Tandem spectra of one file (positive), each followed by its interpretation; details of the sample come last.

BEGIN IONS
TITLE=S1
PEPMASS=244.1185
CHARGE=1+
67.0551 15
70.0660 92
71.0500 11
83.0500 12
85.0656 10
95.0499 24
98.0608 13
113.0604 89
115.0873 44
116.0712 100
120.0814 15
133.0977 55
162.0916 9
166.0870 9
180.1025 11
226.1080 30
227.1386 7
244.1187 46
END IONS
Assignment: Composition C11H18NO5+; not identified further. Observed at 1.7 min.
Peaks:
67.0551: C5H7+
70.0660: C4H8N+
71.0500: C4H7O+
83.0500: C5H7O+
85.0656: C5H9O+
95.0499: C6H7O+
98.0608: C5H8NO+
113.0604: C6H9O2+
116.0712: C5H10NO2+
120.0814: C8H10N+
162.0916: C10H12NO+
166.0870: C9H12NO2+
180.1025: C10H14NO2+
226.1080: C11H16NO4+
244.1187: C11H18NO5+ precursor

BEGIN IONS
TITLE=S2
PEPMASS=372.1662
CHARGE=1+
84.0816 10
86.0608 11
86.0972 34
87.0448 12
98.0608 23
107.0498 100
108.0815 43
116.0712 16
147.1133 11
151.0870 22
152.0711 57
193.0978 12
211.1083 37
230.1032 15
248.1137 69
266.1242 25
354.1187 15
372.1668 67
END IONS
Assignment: Tentative composition C17H26NO8+. Observed at 1.8 min.
Peaks:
84.0816: C5H10N+
86.0608: C4H8NO+
86.0972: C5H12N+
87.0448: C4H7O2+
98.0608: C5H8NO+
107.0498: C7H7O+
108.0815: C7H10N+
116.0712: C5H10NO2+
152.0711: C8H10NO2+
230.1032: C10H16NO5+
248.1137: C10H18NO6+
266.1242: C10H20NO7+
372.1668: C17H26NO8+ precursor

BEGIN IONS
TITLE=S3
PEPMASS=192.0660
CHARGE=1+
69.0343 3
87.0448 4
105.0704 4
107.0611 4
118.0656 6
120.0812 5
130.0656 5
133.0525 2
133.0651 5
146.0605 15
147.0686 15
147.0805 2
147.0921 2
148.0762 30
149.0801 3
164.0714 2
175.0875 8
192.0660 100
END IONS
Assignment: Composition C10H10NO3+; not identified further. Observed at 1.8 min.
Peaks:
69.0343: C4H5O+
87.0448: C4H7O2+
105.0704: C8H9+
118.0656: C8H8N+
120.0812: C8H10N+
130.0656: C9H8N+
133.0651: C9H9O+
146.0605: C9H8NO+
147.0686: C9H9NO+•
148.0762: C9H10NO+
164.0714: C9H10NO2+
192.0660: C10H10NO3+ precursor

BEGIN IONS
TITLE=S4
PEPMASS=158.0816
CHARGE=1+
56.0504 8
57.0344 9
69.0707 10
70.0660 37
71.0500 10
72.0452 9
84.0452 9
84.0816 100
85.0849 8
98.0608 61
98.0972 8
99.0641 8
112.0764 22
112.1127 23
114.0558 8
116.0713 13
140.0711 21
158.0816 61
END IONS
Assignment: Composition C7H12NO3+; not identified further. Observed at 1.7 min.
Peaks:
56.0504: C3H6N+
57.0344: C3H5O+
69.0707: C5H9+
70.0660: C4H8N+
71.0500: C4H7O+
72.0452: C3H6NO+
84.0452: C4H6NO+
84.0816: C5H10N+
98.0608: C5H8NO+
112.0764: C6H10NO+
114.0558: C5H8NO2+
116.0713: C5H10NO2+
140.0711: C7H10NO2+
158.0816: C7H12NO3+ precursor

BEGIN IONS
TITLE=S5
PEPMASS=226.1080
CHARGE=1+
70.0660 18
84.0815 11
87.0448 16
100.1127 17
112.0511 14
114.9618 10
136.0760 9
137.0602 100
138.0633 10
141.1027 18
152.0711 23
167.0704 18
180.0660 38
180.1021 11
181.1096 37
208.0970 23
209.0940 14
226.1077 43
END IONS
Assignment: Likely formula C11H15NO4 ([M+H]+, ion C11H16NO4+). Observed at 1.8 min.
Peaks:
70.0660: C4H8N+
84.0815: C5H10N+
87.0448: C4H7O2+
136.0760: C8H10NO+
137.0602: C8H9O2+
152.0711: C8H10NO2+
167.0704: C9H11O3+
180.0660: C9H10NO3+
180.1021: C10H14NO2+
226.1077: C11H16NO4+ precursor

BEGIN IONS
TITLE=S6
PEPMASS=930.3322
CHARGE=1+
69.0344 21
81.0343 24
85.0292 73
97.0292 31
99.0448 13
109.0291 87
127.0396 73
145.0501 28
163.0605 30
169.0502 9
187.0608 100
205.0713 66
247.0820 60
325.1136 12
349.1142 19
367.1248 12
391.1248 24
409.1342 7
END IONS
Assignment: Likely formula C34H56O28 ([M+NH4]+, ion C34H60NO28+). Class: Organooxygen compounds. Observed at 1.6 min.
Peaks:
69.0344: C4H5O+
81.0343: C5H5O+
85.0292: C4H5O2+
97.0292: C5H5O2+
99.0448: C5H7O2+
109.0291: C6H5O2+
127.0396: C6H7O3+
145.0501: C6H9O4+
163.0605: C6H11O5+
169.0502: C8H9O4+
187.0608: C8H11O5+
205.0713: C8H13O6+
247.0820: C10H15O7+
349.1142: C14H21O10+
367.1248: C14H23O11+
391.1248: C16H23O11+

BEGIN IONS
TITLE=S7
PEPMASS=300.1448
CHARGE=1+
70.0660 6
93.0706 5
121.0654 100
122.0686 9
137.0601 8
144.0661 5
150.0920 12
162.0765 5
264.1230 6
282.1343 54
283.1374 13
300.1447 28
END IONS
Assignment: Likely formula C14H21NO6 ([M+H]+, ion C14H22NO6+). Observed at 1.6 min.
Peaks:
70.0660: C4H8N+
93.0706: C7H9+
121.0654: C8H9O+
137.0601: C8H9O2+
144.0661: C6H10NO3+
150.0920: C9H12NO+
162.0765: C6H12NO4+
282.1343: C14H20NO5+
300.1447: C14H22NO6+ precursor
Chance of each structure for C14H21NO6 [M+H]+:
Oc1ccc(CCNCC2(O)OCC(O)C(O)C2O)cc1 (in silico): 0.06
OCC1OC(O)(CNCCc2ccc(O)cc2)C(O)C1O (in silico): 0.05
none of these: 0.89

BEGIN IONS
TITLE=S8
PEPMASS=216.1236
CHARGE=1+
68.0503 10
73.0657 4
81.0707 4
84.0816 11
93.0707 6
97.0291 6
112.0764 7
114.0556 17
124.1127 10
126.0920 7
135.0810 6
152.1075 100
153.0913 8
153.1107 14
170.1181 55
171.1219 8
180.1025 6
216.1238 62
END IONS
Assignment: Likely formula C10H17NO4 ([M+H]+, ion C10H18NO4+). Observed at 1.7 min.
Peaks:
68.0503: C4H6N+
84.0816: C5H10N+
93.0707: C7H9+
97.0291: C5H5O2+
112.0764: C6H10NO+
114.0556: C5H8NO2+
124.1127: C8H14N+
126.0920: C7H12NO+
135.0810: C9H11O+
152.1075: C9H14NO+
153.0913: C9H13O2+
170.1181: C9H16NO2+
180.1025: C10H14NO2+
216.1238: C10H18NO4+ precursor

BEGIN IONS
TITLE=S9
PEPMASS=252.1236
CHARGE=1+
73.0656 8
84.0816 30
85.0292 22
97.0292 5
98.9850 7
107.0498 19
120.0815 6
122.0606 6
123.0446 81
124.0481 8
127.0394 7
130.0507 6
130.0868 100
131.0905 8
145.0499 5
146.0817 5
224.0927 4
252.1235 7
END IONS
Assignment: Likely formula C13H17NO4 ([M+H]+, ion C13H18NO4+). Observed at 1.8 min.
Peaks:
73.0656: C4H9O+
84.0816: C5H10N+
85.0292: C4H5O2+
97.0292: C5H5O2+
107.0498: C7H7O+
120.0815: C8H10N+
122.0606: C7H8NO+
123.0446: C7H7O2+
127.0394: C6H7O3+
130.0507: C5H8NO3+
130.0868: C6H12NO2+
145.0499: C6H9O4+
146.0817: C6H12NO3+
224.0927: C11H14NO4+
252.1235: C13H18NO4+ precursor

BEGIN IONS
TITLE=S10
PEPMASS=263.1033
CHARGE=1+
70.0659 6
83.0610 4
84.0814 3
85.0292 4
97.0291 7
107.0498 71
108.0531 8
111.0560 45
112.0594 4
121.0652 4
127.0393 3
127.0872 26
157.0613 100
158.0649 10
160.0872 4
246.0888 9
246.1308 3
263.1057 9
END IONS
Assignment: Tentative composition C13H15N2O4+. Observed at 1.7 min.
Peaks:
70.0659: C4H8N+
85.0292: C4H5O2+
97.0291: C5H5O2+
107.0498: C7H7O+
111.0560: C5H7N2O+
121.0652: C8H9O+
127.0872: C6H11N2O+
157.0613: C6H9N2O3+
263.1057: C13H15N2O4+ precursor

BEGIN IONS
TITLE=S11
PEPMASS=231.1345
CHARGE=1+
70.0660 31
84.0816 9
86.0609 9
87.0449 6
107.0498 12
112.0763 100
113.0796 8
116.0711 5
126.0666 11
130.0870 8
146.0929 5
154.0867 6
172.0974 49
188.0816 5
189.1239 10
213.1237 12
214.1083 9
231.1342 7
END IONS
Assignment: Likely formula C10H18N2O4 ([M+H]+, ion C10H19N2O4+). Class: Carboxylic acids and derivatives. Observed at 1.6 min.
Peaks:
70.0660: C4H8N+
84.0816: C5H10N+
86.0609: C4H8NO+
87.0449: C4H7O2+
107.0498: C7H7O+
112.0763: C6H10NO+
116.0711: C5H10NO2+
130.0870: C6H12NO2+
154.0867: C8H12NO2+
172.0974: C8H14NO3+
189.1239: C8H17N2O3+
213.1237: C10H17N2O3+
214.1083: C10H16NO4+
231.1342: C10H19N2O4+ precursor

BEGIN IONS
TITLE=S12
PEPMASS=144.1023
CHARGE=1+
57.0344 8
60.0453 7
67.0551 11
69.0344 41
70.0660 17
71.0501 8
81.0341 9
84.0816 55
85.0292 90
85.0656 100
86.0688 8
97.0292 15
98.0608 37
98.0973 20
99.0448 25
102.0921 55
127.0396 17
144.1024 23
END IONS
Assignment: Composition C7H14NO2+; not identified further. Observed at 1.7 min.
Peaks:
57.0344: C3H5O+
60.0453: C2H6NO+
67.0551: C5H7+
69.0344: C4H5O+
70.0660: C4H8N+
71.0501: C4H7O+
81.0341: C5H5O+
84.0816: C5H10N+
85.0292: C4H5O2+
85.0656: C5H9O+
98.0608: C5H8NO+
98.0973: C6H12N+
99.0448: C5H7O2+
102.0921: C5H12NO+
144.1024: C7H14NO2+ precursor

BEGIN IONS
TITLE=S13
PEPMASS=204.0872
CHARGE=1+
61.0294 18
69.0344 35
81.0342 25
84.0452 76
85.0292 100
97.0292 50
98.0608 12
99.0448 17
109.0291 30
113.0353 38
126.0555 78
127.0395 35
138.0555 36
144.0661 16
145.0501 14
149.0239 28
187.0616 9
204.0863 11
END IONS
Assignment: Composition C8H14NO5+; not identified further. Observed at 1.8 min.
Peaks:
61.0294: C2H5O2+
69.0344: C4H5O+
81.0342: C5H5O+
84.0452: C4H6NO+
85.0292: C4H5O2+
97.0292: C5H5O2+
98.0608: C5H8NO+
99.0448: C5H7O2+
109.0291: C6H5O2+
126.0555: C6H8NO2+
127.0395: C6H7O3+
138.0555: C7H8NO2+
144.0661: C6H10NO3+
145.0501: C6H9O4+
187.0616: C8H11O5+
204.0863: C8H14NO5+ precursor

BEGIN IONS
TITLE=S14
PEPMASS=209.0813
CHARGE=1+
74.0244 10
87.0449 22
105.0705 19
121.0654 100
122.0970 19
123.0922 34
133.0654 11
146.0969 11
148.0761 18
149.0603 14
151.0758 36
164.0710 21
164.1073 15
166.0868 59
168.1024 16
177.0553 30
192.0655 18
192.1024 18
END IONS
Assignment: Composition C11H13O4+; not identified further. Observed at 1.6 min.
Peaks:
87.0449: C4H7O2+
105.0705: C8H9+
121.0654: C8H9O+
133.0654: C9H9O+
149.0603: C9H9O2+
151.0758: C9H11O2+
177.0553: C10H9O3+

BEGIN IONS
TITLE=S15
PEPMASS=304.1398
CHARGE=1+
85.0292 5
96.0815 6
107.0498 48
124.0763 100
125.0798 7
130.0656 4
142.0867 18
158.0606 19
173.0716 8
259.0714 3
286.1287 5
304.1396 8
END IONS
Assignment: Likely formula C13H21NO7 ([M+H]+, ion C13H22NO7+). Observed at 1.8 min.
Peaks:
85.0292: C4H5O2+
96.0815: C6H10N+
107.0498: C7H7O+
124.0763: C7H10NO+
130.0656: C9H8N+
142.0867: C7H12NO2+
158.0606: C10H8NO+
304.1396: C13H22NO7+ precursor

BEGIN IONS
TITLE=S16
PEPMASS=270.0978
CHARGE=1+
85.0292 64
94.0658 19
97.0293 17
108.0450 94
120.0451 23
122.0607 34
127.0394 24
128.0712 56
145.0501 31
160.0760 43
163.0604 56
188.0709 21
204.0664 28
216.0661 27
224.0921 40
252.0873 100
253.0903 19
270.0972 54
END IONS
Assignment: Composition C12H16NO6+; not identified further. Observed at 1.8 min.
Peaks:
85.0292: C4H5O2+
94.0658: C6H8N+
97.0293: C5H5O2+
108.0450: C6H6NO+
120.0451: C7H6NO+
122.0607: C7H8NO+
127.0394: C6H7O3+
128.0712: C6H10NO2+
145.0501: C6H9O4+
160.0760: C10H10NO+
163.0604: C6H11O5+
188.0709: C11H10NO2+
204.0664: C11H10NO3+
216.0661: C12H10NO3+
224.0921: C11H14NO4+
252.0873: C12H14NO5+
270.0972: C12H16NO6+ precursor

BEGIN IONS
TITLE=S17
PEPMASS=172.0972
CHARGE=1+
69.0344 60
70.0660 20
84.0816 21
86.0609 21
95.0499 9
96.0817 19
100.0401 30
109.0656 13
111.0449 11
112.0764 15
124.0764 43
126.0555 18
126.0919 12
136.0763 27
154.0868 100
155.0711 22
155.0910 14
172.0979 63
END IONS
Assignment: Composition C8H14NO3+; not identified further. May be an in-source fragment of S11. Observed at 1.6 min.
Peaks:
69.0344: C4H5O+
70.0660: C4H8N+
84.0816: C5H10N+
86.0609: C4H8NO+
95.0499: C6H7O+
96.0817: C6H10N+
100.0401: C4H6NO2+
109.0656: C7H9O+
111.0449: C6H7O2+
112.0764: C6H10NO+
124.0764: C7H10NO+
126.0555: C6H8NO2+
126.0919: C7H12NO+
136.0763: C8H10NO+
154.0868: C8H12NO2+
155.0711: C8H11O3+
172.0979: C8H14NO3+ precursor

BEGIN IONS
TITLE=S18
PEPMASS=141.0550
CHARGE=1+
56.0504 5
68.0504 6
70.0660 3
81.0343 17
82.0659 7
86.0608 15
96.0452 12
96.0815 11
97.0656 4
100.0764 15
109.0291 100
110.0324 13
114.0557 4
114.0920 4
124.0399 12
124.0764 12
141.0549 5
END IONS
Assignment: Likely formula C7H8O3 ([M+H]+, ion C7H9O3+). Observed at 1.8 min.
Peaks:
81.0343: C5H5O+
109.0291: C6H5O2+
141.0549: C7H9O3+ precursor
Chance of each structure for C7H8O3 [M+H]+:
2-Methoxyhydroquinone, COc1cc(O)ccc1O: 0.16
3-Methoxycatechol, COc1cccc(O)c1O: 0.12
2-methoxyresorcinol, COc1c(O)cccc1O: 0.04
4-methoxybenzene-1,3-diol, COc1ccc(O)cc1O: 0.04
none of these: 0.64

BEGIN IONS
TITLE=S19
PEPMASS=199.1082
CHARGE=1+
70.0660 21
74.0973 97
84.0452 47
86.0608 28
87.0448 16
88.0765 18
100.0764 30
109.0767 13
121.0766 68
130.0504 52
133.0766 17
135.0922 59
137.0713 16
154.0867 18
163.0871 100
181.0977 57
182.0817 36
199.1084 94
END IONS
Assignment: Likely formula C9H14N2O3 ([M+H]+, ion C9H15N2O3+). Observed at 1.8 min.
Peaks:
70.0660: C4H8N+
74.0973: C4H12N+
84.0452: C4H6NO+
86.0608: C4H8NO+
87.0448: C4H7O2+
88.0765: C4H10NO+
100.0764: C5H10NO+
109.0767: C6H9N2+
121.0766: C7H9N2+
130.0504: C5H8NO3+
133.0766: C8H9N2+
135.0922: C8H11N2+
137.0713: C7H9N2O+
154.0867: C8H12NO2+
163.0871: C9H11N2O+
181.0977: C9H13N2O2+
182.0817: C9H12NO3+
199.1084: C9H15N2O3+ precursor
Chance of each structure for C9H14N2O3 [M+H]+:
2-Methyl-3-(2',3',4'-trihydroxybutyl)pyrazine, Cc1nccnc1CC(O)C(O)CO: 0.32
4-(6-methylpyrazin-2-yl)butane-1,2,3-triol, Cc1cncc(CC(O)C(O)CO)n1: 0.11
none of these: 0.57

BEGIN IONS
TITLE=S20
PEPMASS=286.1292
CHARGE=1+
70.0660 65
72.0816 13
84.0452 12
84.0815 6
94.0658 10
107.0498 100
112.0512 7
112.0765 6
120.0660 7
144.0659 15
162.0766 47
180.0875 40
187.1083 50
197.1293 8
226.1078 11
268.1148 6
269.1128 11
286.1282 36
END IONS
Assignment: Likely formula C13H19NO6 ([M+H]+, ion C13H20NO6+). Observed at 1.8 min.
Peaks:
70.0660: C4H8N+
72.0816: C4H10N+
84.0452: C4H6NO+
84.0815: C5H10N+
94.0658: C6H8N+
107.0498: C7H7O+
112.0765: C6H10NO+
120.0660: C4H10NO3+
144.0659: C6H10NO3+
162.0766: C6H12NO4+
180.0875: C6H14NO5+
226.1078: C11H16NO4+
286.1282: C13H20NO6+ precursor

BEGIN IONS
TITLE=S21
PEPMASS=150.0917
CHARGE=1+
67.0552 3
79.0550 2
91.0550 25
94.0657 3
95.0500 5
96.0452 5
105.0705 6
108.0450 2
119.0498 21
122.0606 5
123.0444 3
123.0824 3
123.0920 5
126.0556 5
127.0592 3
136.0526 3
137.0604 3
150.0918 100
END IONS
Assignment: Composition C9H12NO+; not identified further. Observed at 1.7 min.
Peaks:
67.0552: C5H7+
79.0550: C6H7+
91.0550: C7H7+
94.0657: C6H8N+
95.0500: C6H7O+
96.0452: C5H6NO+
105.0705: C8H9+
108.0450: C6H6NO+
119.0498: C8H7O+
122.0606: C7H8NO+
150.0918: C9H12NO+ precursor

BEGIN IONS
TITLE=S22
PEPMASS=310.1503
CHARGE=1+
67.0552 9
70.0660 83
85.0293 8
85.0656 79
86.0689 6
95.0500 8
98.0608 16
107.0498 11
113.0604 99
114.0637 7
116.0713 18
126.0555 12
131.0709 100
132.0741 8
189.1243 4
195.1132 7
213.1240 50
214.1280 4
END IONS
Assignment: Composition C12H24NO8+; not identified further. Observed at 1.6 min.
Peaks:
67.0552: C5H7+
85.0293: C4H5O2+
85.0656: C5H9O+
95.0500: C6H7O+
107.0498: C7H7O+
113.0604: C6H9O2+
131.0709: C6H11O3+

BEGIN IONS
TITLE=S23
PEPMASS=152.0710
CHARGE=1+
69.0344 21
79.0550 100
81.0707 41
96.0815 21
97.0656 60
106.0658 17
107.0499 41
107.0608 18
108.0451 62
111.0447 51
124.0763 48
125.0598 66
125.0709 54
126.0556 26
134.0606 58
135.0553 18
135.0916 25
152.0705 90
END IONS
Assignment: Composition C8H10NO2+; not identified further. Observed at 1.7 min.
Peaks:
69.0344: C4H5O+
79.0550: C6H7+
81.0707: C6H9+
96.0815: C6H10N+
97.0656: C6H9O+
106.0658: C7H8N+
107.0499: C7H7O+
108.0451: C6H6NO+
111.0447: C6H7O2+
124.0763: C7H10NO+
125.0598: C7H9O2+
126.0556: C6H8NO2+
134.0606: C8H8NO+
152.0705: C8H10NO2+ precursor

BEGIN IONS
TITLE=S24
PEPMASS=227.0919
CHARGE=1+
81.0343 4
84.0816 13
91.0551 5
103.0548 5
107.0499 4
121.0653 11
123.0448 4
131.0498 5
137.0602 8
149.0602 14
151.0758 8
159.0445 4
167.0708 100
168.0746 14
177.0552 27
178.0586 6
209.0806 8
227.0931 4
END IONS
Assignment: Formula C11H14O5 ([M+H]+), rings plus double bonds: 5. No structure assigned. Observed at 1.6 min.
Peaks:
81.0343: C5H5O+
91.0551: C7H7+
103.0548: C8H7+
107.0499: C7H7O+
121.0653: C8H9O+
123.0448: C7H7O2+
131.0498: C9H7O+
137.0602: C8H9O2+
149.0602: C9H9O2+
151.0758: C9H11O2+
159.0445: C10H7O2+
167.0708: C9H11O3+
177.0552: C10H9O3+
227.0931: C11H15O5+ precursor

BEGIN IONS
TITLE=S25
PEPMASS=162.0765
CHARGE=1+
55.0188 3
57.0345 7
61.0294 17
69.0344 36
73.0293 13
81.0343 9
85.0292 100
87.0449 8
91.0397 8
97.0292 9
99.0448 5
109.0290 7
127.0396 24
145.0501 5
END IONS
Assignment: Composition C6H12NO4+; not identified further. Observed at 1.7 min.
Peaks:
57.0345: C3H5O+
61.0294: C2H5O2+
69.0344: C4H5O+
73.0293: C3H5O2+
81.0343: C5H5O+
85.0292: C4H5O2+
87.0449: C4H7O2+
91.0397: C3H7O3+
97.0292: C5H5O2+
99.0448: C5H7O2+
109.0290: C6H5O2+
127.0396: C6H7O3+
145.0501: C6H9O4+

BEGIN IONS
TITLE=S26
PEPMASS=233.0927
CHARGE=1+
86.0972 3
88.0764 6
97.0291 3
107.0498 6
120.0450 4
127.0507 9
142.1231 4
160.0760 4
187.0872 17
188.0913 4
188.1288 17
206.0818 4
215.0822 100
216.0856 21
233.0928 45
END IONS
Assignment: Likely formula C12H12N2O3 ([M+H]+, ion C12H13N2O3+). Observed at 1.7 min.
Peaks:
107.0498: C7H7O+
127.0507: C5H7N2O2+
187.0872: C11H11N2O+
215.0822: C12H11N2O2+
233.0928: C12H13N2O3+ precursor

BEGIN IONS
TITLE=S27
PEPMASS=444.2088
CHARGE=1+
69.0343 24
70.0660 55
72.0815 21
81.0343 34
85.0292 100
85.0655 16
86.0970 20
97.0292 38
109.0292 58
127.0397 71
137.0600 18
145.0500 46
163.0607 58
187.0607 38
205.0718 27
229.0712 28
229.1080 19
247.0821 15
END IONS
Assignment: Composition C17H34NO12+; not identified further. Observed at 1.7 min.
Peaks:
69.0343: C4H5O+
81.0343: C5H5O+
85.0292: C4H5O2+
85.0655: C5H9O+
97.0292: C5H5O2+
109.0292: C6H5O2+
127.0397: C6H7O3+
137.0600: C8H9O2+
145.0500: C6H9O4+
163.0607: C6H11O5+
187.0607: C8H11O5+
205.0718: C8H13O6+
229.0712: C10H13O6+
229.1080: C11H17O5+

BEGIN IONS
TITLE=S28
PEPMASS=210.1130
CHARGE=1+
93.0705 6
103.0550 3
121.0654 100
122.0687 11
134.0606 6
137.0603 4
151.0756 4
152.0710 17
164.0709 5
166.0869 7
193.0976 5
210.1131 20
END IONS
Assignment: Composition C11H16NO3+; not identified further. Observed at 1.7 min.
Peaks:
93.0705: C7H9+
121.0654: C8H9O+
134.0606: C8H8NO+
151.0756: C9H11O2+
152.0710: C8H10NO2+
164.0709: C9H10NO2+
166.0869: C9H12NO2+
210.1131: C11H16NO3+ precursor

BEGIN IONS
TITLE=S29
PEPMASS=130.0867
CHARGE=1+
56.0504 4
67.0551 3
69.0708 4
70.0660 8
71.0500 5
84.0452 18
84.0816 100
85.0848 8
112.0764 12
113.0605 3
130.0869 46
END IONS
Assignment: Composition C6H12NO2+; not identified further. Class: Carboxylic acids and derivatives. Observed at 1.6 min.
Peaks:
56.0504: C3H6N+
70.0660: C4H8N+
71.0500: C4H7O+
84.0452: C4H6NO+
84.0816: C5H10N+
112.0764: C6H10NO+
130.0869: C6H12NO2+ precursor

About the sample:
Species: Cyrtopodium glutiniferum
Acquired on: Q Exactive Plus
Preparation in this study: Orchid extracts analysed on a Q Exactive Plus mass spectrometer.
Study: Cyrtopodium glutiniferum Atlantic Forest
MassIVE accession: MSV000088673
